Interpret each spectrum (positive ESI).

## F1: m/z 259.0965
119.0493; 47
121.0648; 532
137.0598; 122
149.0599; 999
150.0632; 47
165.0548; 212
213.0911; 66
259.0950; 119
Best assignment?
Ion formula C15H15O4+; adduct and structure open. RT 218 s.
Peaks:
  259.0950 precursor
  213.0911 C14H13O2+ loss of CH2O2
  165.0548 C9H9O3+ loss of C6H6O
  149.0599 C9H9O2+
  137.0598 C8H9O2+
  121.0648 C8H9O+
  119.0493 C8H7O+

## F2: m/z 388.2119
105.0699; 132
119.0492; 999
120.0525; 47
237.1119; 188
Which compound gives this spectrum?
Tentative composition C22H30NO5+. RT 349 s.
Peaks:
  237.1119 C13H17O4+
  119.0492 C8H7O+
  105.0699 C8H9+

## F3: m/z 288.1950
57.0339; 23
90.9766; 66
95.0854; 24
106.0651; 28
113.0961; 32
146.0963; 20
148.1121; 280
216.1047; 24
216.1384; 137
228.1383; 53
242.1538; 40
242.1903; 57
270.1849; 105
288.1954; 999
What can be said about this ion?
Formula only (level 4): ion C18H26NO2+; adduct uncertain. RT 330 s.
Peaks:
  288.1954 precursor
  270.1849 C18H24NO+ loss of H2O
  242.1903 C17H24N+ loss of CH2O2
  242.1538 C16H20NO+ loss of C2H6O
  228.1383 C15H18NO+ loss of C3H8O
  216.1384 C14H18NO+ loss of C4H8O
  148.1121 C10H14N+
  146.0963 C10H12N+
  113.0961 C7H13O+
  106.0651 C7H8N+
  95.0854 C7H11+
  57.0339 C3H5O+

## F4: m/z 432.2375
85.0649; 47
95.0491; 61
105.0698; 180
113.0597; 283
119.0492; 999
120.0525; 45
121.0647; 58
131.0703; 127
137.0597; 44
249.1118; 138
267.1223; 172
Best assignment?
Tentative composition C24H34NO6+. RT 323 s.
Peaks:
  267.1223 C14H19O5+
  249.1118 C14H17O4+
  137.0597 C8H9O2+
  131.0703 C6H11O3+
  121.0647 C8H9O+
  119.0492 C8H7O+
  113.0597 C6H9O2+
  105.0698 C8H9+
  95.0491 C6H7O+
  85.0649 C5H9O+

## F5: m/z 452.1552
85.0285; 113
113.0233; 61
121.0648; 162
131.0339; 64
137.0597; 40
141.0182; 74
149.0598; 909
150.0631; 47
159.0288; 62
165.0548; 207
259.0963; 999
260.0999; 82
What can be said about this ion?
Ion C21H26NO10+, likely [M+NH4]+ of C21H22O10; structure open. RT 219 s.
Peaks:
  259.0963 C15H15O4+
  165.0548 C9H9O3+
  159.0288 C6H7O5+
  149.0598 C9H9O2+
  141.0182 C6H5O4+
  137.0597 C8H9O2+
  131.0339 C5H7O4+
  121.0648 C8H9O+
  113.0233 C5H5O3+
  85.0285 C4H5O2+
Candidates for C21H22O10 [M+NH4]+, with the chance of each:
  CC(C(=O)c1ccc(OC2OC(C(=O)O)C(O)C(O)C2O)cc1O)c1ccc(O)cc1: 0.16
  O=C(CCc1ccccc1O)c1cc(O)ccc1OC1OC(C(=O)O)C(O)C(O)C1O: 0.05
  O=C(CCc1ccccc1O)c1cc(OC2OC(C(=O)O)C(O)C(O)C2O)ccc1O: 0.04
  not listed: 0.75

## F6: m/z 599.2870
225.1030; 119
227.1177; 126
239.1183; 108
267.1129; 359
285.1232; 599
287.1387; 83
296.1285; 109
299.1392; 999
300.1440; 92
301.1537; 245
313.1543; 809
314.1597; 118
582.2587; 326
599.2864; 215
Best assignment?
Ion C34H39N4O6+, likely [M+H]+ of C34H38N4O6; structure open. RT 239 s.
Peaks:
  599.2864 precursor
  582.2587 C34H36N3O6+ loss of NH3
  313.1543 C18H21N2O3+
  301.1537 C17H21N2O3+
  299.1392 C17H19N2O3+
  296.1285 C18H18NO3+
  287.1387 C16H19N2O3+
  285.1232 C16H17N2O3+
  267.1129 C16H15N2O2+
  239.1183 C15H15N2O+
  227.1177 C14H15N2O+
  225.1030 C14H13N2O+

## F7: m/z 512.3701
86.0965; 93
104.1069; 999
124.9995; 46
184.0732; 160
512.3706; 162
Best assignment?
Ion formula C25H55NO7P+; adduct and structure open. RT 371 s.
Peaks:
  512.3706 precursor
  184.0732 C5H15NO4P+
  124.9995 C2H6O4P+
  104.1069 C5H14NO+
  86.0965 C5H12N+

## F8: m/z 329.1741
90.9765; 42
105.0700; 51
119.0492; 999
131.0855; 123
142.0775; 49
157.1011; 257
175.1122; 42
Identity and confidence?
Tentative composition C20H25O4+. RT 311 s.
Peaks:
  175.1122 C12H15O+
  157.1011 C12H13+
  131.0855 C10H11+
  119.0492 C8H7O+
  105.0700 C8H9+

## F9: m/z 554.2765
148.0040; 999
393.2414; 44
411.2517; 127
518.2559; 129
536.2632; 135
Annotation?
Ion C26H45NNaO8S+, likely [M+Na]+ of C26H45NO8S; structure open. RT 212 s.
Peaks:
  536.2632 C26H43NNaO7S+ loss of H2O
  148.0040 C2H7NNaO3S+
Candidates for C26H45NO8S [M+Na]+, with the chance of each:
  CC(CCC(=O)NCCS(=O)(=O)O)C1CCC2C3C(O)C(O)C4CC(O)CCC4(C)C3CC(O)C12C (in silico): 0.08
  CC(CCC(=O)NCCS(=O)(=O)O)C1CCC2C3C(O)CC4C(O)C(O)CCC4(C)C3CC(O)C12C: 0.04
  not listed: 0.88

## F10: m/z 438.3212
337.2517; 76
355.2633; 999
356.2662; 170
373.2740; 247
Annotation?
Ion formula C25H44NO5+; adduct and structure open. RT 299 s.
Peaks:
  373.2740 C24H37O3+ loss of CH7NO2
  355.2633 C24H35O2+ loss of CH9NO3
  337.2517 C24H33O+

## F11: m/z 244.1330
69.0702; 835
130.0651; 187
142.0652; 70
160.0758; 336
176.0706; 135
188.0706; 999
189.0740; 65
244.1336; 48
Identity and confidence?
Ion C15H18NO2+, likely [M+H]+ of C15H17NO2; structure open. RT 308 s.
Peaks:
  244.1336 precursor
  188.0706 C11H10NO2+ loss of C4H8
  176.0706 C10H10NO2+ loss of C5H8
  160.0758 C10H10NO+ loss of C5H8O
  142.0652 C10H8N+
  130.0651 C9H8N+
  69.0702 C5H9+
Candidates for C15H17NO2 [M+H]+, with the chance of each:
  Monaprenylindole A, CC(C)=CCc1ccc2c(CC(=O)O)c[nH]c2c1: 0.10
  CC(C)=CCOC(=O)Cc1c[nH]c2ccccc12 (in silico): 0.06
  not listed: 0.84

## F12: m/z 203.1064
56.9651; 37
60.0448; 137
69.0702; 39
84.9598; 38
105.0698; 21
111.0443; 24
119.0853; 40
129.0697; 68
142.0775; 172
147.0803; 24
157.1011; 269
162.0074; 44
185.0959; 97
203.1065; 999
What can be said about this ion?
Ion formula C13H15O2+; adduct and structure open. RT 309 s.
Peaks:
  203.1065 precursor
  185.0959 C13H13O+ loss of H2O
  157.1011 C12H13+ loss of CH2O2
  147.0803 C10H11O+ loss of C3H4O
  142.0775 C11H10+•
  129.0697 C10H9+ loss of C3H6O2
  119.0853 C9H11+ loss of C4H4O2
  111.0443 C6H7O2+ loss of C7H8
  105.0698 C8H9+ loss of C5H6O2
  69.0702 C5H9+
Candidates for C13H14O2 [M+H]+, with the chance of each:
  Incrustoporin, CCC1C=C(c2ccc(C)cc2)C(=O)O1: 0.05
  CC1=C(C)C(c2ccc(C)cc2)OC1=O (in silico): 0.05
  not listed: 0.90

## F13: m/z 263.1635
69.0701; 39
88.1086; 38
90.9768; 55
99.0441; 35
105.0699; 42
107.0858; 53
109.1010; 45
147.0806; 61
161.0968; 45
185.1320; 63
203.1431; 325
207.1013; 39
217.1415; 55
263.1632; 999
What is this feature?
Ion formula C16H23O3+; adduct and structure open. RT 312 s.
Peaks:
  263.1632 precursor
  207.1013 C12H15O3+ loss of C4H8
  203.1431 C14H19O+ loss of C2H4O2
  185.1320 C14H17+ loss of C2H6O3
  161.0968 C11H13O+
  147.0806 C10H11O+
  109.1010 C8H13+
  107.0858 C8H11+
  105.0699 C8H9+
  99.0441 C5H7O2+
  69.0701 C5H9+

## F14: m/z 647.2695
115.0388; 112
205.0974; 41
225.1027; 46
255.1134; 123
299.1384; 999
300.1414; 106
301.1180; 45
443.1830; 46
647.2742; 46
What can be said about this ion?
No confident match or formula. RT 323 s.

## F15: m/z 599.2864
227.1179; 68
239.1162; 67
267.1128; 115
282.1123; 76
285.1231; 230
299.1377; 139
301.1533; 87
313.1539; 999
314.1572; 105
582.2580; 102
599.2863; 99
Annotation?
Ion C34H39N4O6+, likely [M+H]+ of C34H38N4O6; structure open. Likely class: Tetrapyrroles and derivatives. RT 295 s.
Peaks:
  599.2863 precursor
  582.2580 C34H36N3O6+ loss of NH3
  313.1539 C18H21N2O3+
  299.1377 C17H19N2O3+
  285.1231 C16H17N2O3+
  282.1123 C17H16NO3+
  267.1128 C16H15N2O2+
  227.1179 C14H15N2O+
Candidates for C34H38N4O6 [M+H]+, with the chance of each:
  C=CC1=C(C)C(=Cc2[nH]c(Cc3[nH]c(C=C4NC(=O)C(C)=C4C=C)c(C)c3CCC(=O)O)c(CCC(=O)OC)c2C)NC1=O: 0.06
  C=CC1=C(C)C(=O)NC1=Cc1[nH]c(Cc2[nH]c(C=C3NC(=O)C(C)=C3C=C)c(C)c2CCC(=O)OC)c(CCC(=O)O)c1C: 0.05
  C=CC1=C(C)C(=O)NC1=CC1=NC(C(C)c2[nH]c(C=C3NC(=O)C(C)=C3C=C)c(C)c2CCC(=O)O)C(CCC(=O)O)=C1C: 0.05
  not listed: 0.84

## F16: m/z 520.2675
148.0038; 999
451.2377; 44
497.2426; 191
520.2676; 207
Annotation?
Not annotated. RT 256 s.

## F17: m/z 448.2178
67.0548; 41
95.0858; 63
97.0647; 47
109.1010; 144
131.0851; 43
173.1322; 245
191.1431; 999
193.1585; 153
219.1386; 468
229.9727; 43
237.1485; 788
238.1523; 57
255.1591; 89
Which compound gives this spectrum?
Ion C20H34NO10+, likely [M+NH4]+ of C20H30O10; structure open. RT 268 s.
Peaks:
  255.1591 C14H23O4+
  237.1485 C14H21O3+
  219.1386 C14H19O2+
  193.1585 C13H21O+
  191.1431 C13H19O+
  173.1322 C13H17+
  131.0851 C10H11+
  109.1010 C8H13+
  97.0647 C6H9O+
  95.0858 C7H11+
  67.0548 C5H7+

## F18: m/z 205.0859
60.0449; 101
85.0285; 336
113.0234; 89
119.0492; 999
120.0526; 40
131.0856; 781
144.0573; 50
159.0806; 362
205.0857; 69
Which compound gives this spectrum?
Ion formula C12H13O3+; adduct and structure open. RT 221 s.
Peaks:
  205.0857 precursor
  159.0806 C11H11O+ loss of CH2O2
  131.0856 C10H11+ loss of C2H2O3
  119.0492 C8H7O+ loss of C4H6O2
  113.0234 C5H5O3+ loss of C7H8
  85.0285 C4H5O2+

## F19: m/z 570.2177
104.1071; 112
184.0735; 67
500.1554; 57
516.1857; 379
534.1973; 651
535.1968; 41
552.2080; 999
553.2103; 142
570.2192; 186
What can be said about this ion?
Formula only (level 4): ion C26H36NO13+; adduct uncertain. RT 224 s.
Peaks:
  570.2192 precursor
  552.2080 C26H34NO12+ loss of H2O
  534.1973 C26H32NO11+ loss of 2 H2O
  516.1857 C26H30NO10+ loss of 3 H2O
  500.1554 C25H26NO10+ loss of CH10O3
  104.1071 C5H14NO+

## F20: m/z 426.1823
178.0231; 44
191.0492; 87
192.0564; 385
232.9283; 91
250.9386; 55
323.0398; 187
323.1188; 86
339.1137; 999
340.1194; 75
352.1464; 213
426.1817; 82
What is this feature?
Unknown. RT 204 s.

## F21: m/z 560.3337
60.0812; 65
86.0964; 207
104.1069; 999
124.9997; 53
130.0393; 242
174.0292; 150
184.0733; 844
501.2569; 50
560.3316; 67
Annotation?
Level 3: related to LPC 20:3, with +O -H2 (+13.9793 Da). (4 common, 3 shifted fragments) So [M+H]+ of C28H50NO8P. The formula is firmer than the structure. RT 303 s.
Peaks:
  560.3316 precursor
  184.0733 C5H15NO4P+
  124.9997 C2H6O4P+
  104.1069 C5H14NO+

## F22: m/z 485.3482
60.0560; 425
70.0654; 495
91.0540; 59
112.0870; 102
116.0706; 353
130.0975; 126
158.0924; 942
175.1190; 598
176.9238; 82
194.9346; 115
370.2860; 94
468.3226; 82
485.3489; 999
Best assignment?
Ion C28H45N4O3+, likely [M+H]+ of C28H44N4O3; structure open. Likely class: Carboxylic acids and derivatives. RT 337 s.
Peaks:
  485.3489 precursor
  468.3226 C28H42N3O3+ loss of NH3
  370.2860 C23H36N3O+
  175.1190 C6H15N4O2+
  158.0924 C6H12N3O2+
  130.0975 C5H12N3O+
  116.0706 C5H10NO2+
  112.0870 C5H10N3+
  91.0540 C7H7+
  70.0654 C4H8N+

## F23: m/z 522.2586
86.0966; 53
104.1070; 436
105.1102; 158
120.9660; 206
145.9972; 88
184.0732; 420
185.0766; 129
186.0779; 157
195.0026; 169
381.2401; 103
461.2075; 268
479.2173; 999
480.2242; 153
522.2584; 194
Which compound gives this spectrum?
Ion formula C25H42NNaO7P+; adduct and structure open. RT 345 s.
Peaks:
  522.2584 precursor
  480.2242 C23H38NaO7P+•
  479.2173 C23H37NaO7P+ loss of C2H5N
  461.2075 C23H35NaO6P+ loss of C2H7NO
  195.0026 C3H9NaO6P+
  145.9972 C2H6NNaO3P+
  104.1070 C5H14NO+
  86.0966 C5H12N+

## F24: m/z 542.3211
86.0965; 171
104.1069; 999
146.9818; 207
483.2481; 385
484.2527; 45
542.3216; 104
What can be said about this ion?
Ion formula C26H50NNaO7P+; adduct and structure open. RT 372 s.
Peaks:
  542.3216 precursor
  483.2481 C23H41NaO7P+ loss of C3H9N
  146.9818 C2H5NaO4P+
  104.1069 C5H14NO+
  86.0965 C5H12N+

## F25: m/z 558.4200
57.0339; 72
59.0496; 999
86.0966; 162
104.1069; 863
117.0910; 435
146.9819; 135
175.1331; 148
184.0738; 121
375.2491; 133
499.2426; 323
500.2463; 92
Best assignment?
Ion formula C27H60NO10+; adduct and structure open. RT 299 s.
Peaks:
  184.0738 C9H12O4+•
  175.1331 C9H19O3+
  117.0910 C6H13O2+
  59.0496 C3H7O+
  57.0339 C3H5O+

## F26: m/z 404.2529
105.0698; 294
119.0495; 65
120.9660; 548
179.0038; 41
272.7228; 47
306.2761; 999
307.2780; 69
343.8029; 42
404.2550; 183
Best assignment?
Lipid SPBP 18:0;O2 (C18H40NO5P, [M+Na]+); chains and positions are not fixed. RT 345 s.
Peaks:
  404.2550 precursor
  306.2761 C18H37NNaO+ loss of H3PO4
  119.0495 C8H7O+
  105.0698 C8H9+

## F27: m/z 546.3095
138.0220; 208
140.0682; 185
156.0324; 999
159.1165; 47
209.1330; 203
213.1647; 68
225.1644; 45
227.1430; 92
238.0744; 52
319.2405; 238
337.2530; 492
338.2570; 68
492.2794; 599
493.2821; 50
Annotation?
Ion C27H48NO8S+, likely [M+H]+ of C27H47NO8S; structure open. RT 244 s.
Peaks:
  492.2794 C27H42NO5S+ loss of 3 H2O
  337.2530 C24H33O+
  238.0744 C8H16NO5S+
  227.1430 C16H19O+
  225.1644 C17H21+
  213.1647 C16H21+
  209.1330 C16H17+
  159.1165 C12H15+
  156.0324 C3H10NO4S+
  138.0220 C3H8NO3S+
Candidates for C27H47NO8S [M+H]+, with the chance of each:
  CC(CCC(=O)NC(CO)CS(=O)(=O)O)C1CCC2C3C(O)CC4CC(O)CCC4(C)C3CC(O)C12C: 0.45
  CC(CCC(=O)NCC(O)CS(=O)(=O)O)C1CCC2C3C(O)CC4CC(O)CCC4(C)C3CC(O)C12C (in silico): 0.06
  not listed: 0.49

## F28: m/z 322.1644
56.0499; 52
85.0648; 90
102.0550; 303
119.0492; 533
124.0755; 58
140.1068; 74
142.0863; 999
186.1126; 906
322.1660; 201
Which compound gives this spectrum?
Ion formula C17H24NO5+; adduct and structure open. RT 237 s.
Peaks:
  322.1660 precursor
  186.1126 C9H16NO3+
  142.0863 C7H12NO2+
  140.1068 C8H14NO+
  124.0755 C7H10NO+
  119.0492 C8H7O+
  102.0550 C4H8NO2+
  85.0648 C5H9O+
  56.0499 C3H6N+

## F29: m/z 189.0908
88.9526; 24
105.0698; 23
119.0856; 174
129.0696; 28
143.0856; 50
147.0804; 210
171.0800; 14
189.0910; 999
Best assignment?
Ion formula C12H13O2+; adduct and structure open. RT 278 s.
Peaks:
  189.0910 precursor
  171.0800 C12H11O+ loss of H2O
  147.0804 C10H11O+ loss of C2H2O
  143.0856 C11H11+ loss of CH2O2
  129.0696 C10H9+ loss of C2H4O2
  119.0856 C9H11+ loss of C3H2O2
  105.0698 C8H9+ loss of C4H4O2

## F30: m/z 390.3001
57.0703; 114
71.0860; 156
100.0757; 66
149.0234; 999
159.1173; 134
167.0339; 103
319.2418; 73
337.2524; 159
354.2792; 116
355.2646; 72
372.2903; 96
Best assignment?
Ion formula C24H40NO3+; adduct and structure open. RT 252 s.
Peaks:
  372.2903 C24H38NO2+ loss of H2O
  355.2646 C24H35O2+ loss of H2O + NH3
  354.2792 C24H36NO+ loss of 2 H2O
  337.2524 C24H33O+ loss of 2 H2O + NH3
  319.2418 C24H31+ loss of H9NO3
  159.1173 C12H15+
  149.0234 C8H5O3+
  100.0757 C5H10NO+
  71.0860 C5H11+
  57.0703 C4H9+

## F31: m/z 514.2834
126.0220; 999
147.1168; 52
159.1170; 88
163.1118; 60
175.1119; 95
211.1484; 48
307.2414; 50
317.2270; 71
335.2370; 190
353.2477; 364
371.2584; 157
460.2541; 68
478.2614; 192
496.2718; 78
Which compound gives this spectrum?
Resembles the [M+H-H2O]+ spectrum of taurohyocholic acid (CC(CCC(=O)NCCS(=O)(=O)O)C1CCC2C3C(O)C(O)C4CC(O)CCC4(C)C3CCC12C, m/z 498.2884); the precursor differs by +O. 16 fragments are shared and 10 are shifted. Ion formula C26H44NO7S+. Likely change: an extra oxygen (hydroxylated or oxidized form). Treat the relationship as a lead only. RT 211 s.
Peaks:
  496.2718 C26H42NO6S+ loss of H2O
  478.2614 C26H40NO5S+ loss of 2 H2O
  371.2584 C24H35O3+
  353.2477 C24H33O2+
  335.2370 C24H31O+
  211.1484 C16H19+
  175.1119 C12H15O+
  163.1118 C11H15O+
  159.1170 C12H15+
  147.1168 C11H15+
  126.0220 C2H8NO3S+

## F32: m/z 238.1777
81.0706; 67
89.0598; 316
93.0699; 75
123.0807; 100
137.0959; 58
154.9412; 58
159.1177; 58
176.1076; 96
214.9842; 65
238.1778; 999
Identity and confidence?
Ion formula C12H25NNaO2+; adduct and structure open. This ion alone may not settle the call. RT 242 s.
Peaks:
  238.1778 precursor
  137.0959 C9H13O+
  123.0807 C8H11O+
  93.0699 C7H9+
  81.0706 C6H9+

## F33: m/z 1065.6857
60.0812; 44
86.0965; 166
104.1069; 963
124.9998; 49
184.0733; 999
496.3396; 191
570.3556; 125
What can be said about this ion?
Lipid LPC 18:1 (C26H52NO7P, [2M+Na]+); chains and positions are not fixed. This ion alone may not settle the call. RT 374 s.
Peaks:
  104.1069 C5H14NO+
  86.0965 C5H12N+
  60.0812 C3H10N+
